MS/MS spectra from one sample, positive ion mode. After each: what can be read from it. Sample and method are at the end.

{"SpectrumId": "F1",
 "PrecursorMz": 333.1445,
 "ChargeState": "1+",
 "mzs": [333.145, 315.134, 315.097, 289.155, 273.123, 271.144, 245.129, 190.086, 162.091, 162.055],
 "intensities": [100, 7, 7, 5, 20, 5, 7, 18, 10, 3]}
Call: Tentative composition C17H21N2O5+. Confidence 0.84. Retention 3.7 min.

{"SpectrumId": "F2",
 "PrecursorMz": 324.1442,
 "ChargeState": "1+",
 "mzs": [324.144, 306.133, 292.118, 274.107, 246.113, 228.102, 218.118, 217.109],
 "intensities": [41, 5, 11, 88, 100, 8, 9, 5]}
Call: C16H22NO6+; most likely C16H21NO6 as [M+H]+. No structure assigned. Confidence 0.83. Retention 3.7 min.

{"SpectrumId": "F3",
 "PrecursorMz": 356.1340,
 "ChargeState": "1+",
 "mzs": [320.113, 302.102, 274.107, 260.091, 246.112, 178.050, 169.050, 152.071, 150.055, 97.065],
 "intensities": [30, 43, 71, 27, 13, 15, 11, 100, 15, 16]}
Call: Composition C16H22NO8+; not identified further. Confidence 1.00. Retention 3.7 min.

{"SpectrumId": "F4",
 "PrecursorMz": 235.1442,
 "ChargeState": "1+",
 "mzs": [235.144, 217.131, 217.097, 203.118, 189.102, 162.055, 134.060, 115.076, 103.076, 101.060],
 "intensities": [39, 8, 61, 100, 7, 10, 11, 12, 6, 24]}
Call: Composition C13H19N2O2+; not identified further. Confidence 0.96. Retention 3.7 min.

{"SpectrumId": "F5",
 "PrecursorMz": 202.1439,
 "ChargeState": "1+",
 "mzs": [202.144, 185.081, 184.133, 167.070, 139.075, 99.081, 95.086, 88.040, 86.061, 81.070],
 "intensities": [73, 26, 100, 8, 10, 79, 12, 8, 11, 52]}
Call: Composition C10H20NO3+; not identified further. Confidence 1.00. Retention 3.7 min.

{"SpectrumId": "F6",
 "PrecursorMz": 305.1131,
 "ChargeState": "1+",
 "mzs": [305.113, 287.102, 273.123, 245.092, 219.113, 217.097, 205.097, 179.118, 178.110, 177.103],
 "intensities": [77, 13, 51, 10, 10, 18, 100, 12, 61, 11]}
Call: C15H17N2O5+; most likely C15H16N2O5 as [M+H]+. No structure assigned. Confidence 0.85. Retention 3.8 min.

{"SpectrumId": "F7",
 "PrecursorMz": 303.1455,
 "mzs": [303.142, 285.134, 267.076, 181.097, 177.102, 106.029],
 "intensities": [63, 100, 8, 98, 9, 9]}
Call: Unknown. Retention 3.8 min.

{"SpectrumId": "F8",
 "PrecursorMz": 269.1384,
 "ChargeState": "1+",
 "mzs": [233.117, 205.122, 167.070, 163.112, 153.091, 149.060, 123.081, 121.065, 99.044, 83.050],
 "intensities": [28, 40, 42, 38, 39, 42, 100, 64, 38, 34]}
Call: Composition C14H21O5+; not identified further. Confidence 1.00. Retention 3.8 min.

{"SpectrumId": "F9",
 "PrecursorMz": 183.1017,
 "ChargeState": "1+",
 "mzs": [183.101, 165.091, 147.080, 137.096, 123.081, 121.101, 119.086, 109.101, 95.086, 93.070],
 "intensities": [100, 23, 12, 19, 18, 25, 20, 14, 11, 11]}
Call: Level 3: related to the [M+H]+ ion of Loliolide, CC1(C)CC(O)CC2(C)OC(=O)C=C12, with -CH2 (-14.0157 Da). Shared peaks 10, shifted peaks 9. So [M+H]+ of C10H14O3. Reads as one CH2 fewer (demethylated form or lower homolog). Treat the relationship as a lead only. Retention 3.8 min.

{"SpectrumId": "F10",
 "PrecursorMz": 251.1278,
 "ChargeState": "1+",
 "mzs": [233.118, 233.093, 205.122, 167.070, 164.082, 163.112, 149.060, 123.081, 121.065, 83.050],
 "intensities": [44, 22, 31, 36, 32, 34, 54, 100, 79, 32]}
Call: C14H19O4+; most likely C14H18O4 as [M+H]+. No structure assigned. Confidence 0.86. Retention 3.8 min.

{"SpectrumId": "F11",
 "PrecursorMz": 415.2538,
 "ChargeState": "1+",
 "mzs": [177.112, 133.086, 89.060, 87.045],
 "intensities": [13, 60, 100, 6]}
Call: Level 3: C18H38O10 | [M+H]+ | Nonaethylene glycol or isomer | OCCOCCOCCOCCOCCOCCOCCOCCOCCO. Retention 3.9 min.

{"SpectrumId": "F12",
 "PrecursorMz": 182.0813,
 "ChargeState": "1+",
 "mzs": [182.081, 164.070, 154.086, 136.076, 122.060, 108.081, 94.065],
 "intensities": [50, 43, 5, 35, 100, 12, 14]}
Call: Composition C9H12NO3+; not identified further. Confidence 0.99. Retention 3.9 min.

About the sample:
Study organism: Bacillariophyta
Mass spectrometer: Q Exactive
Preparation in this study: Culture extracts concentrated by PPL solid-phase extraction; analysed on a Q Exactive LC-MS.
Extract: PPL solid-phase extraction
Project: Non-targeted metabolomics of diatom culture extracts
Tags: Diatom, Exometabolome, Environmental Metabolomics
